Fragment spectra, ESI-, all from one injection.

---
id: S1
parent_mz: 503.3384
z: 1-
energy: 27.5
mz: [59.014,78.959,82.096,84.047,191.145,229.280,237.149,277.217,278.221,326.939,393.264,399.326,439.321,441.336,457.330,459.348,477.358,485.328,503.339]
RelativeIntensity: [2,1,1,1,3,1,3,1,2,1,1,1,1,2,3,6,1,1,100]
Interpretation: Ion formula C30H47O6-; adduct and structure open.

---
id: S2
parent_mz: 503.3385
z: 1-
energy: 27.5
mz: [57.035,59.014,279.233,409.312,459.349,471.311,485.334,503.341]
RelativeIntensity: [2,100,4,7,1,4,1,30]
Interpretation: Ion formula C30H47O6-; adduct and structure open.

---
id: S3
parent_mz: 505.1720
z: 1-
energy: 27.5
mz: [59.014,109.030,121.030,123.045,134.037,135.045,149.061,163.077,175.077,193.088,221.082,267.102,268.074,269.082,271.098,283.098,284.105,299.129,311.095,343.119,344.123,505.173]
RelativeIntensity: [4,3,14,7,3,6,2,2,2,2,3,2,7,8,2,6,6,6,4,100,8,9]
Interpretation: Ion C25H29O11-, likely [M-H]- of C25H30O11; structure open.

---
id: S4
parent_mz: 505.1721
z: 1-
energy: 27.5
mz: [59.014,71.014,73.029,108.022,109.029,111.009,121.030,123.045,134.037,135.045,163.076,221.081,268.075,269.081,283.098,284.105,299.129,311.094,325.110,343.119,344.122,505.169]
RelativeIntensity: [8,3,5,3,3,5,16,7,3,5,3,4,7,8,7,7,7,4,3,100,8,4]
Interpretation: Ion C25H29O11-, likely [M-H]- of C25H30O11; structure open.

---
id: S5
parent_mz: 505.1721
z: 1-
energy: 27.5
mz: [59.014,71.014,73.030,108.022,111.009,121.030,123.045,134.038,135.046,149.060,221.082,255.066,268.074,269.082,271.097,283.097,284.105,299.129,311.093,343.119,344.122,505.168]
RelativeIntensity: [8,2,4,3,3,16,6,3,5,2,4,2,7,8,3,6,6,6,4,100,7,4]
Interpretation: Ion C25H29O11-, likely [M-H]- of C25H30O11; structure open.

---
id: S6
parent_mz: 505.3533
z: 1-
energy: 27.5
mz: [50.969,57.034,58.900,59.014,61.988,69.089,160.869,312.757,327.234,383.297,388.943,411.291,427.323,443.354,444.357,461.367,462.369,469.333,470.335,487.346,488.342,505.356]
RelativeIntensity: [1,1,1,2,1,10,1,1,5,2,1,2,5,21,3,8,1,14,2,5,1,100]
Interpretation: Ion formula C30H49O6-; adduct and structure open.

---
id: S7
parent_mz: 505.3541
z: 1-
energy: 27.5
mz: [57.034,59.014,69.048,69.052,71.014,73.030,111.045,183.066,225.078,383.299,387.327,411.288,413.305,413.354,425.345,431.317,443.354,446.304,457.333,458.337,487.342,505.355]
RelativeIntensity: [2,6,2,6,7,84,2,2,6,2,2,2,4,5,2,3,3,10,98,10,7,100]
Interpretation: Tentative composition C30H49O6-.

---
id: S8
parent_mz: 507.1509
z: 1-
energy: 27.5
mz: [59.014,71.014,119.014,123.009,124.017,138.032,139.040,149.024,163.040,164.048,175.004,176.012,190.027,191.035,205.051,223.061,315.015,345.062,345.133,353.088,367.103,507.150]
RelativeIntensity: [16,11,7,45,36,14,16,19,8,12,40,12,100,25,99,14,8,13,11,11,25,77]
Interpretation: Ion C24H27O12-, likely [M-H]- of C24H28O12; structure open.

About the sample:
Source given for the study: Callistemon rigidus
Mass spectrometer: Q Exactive
Project: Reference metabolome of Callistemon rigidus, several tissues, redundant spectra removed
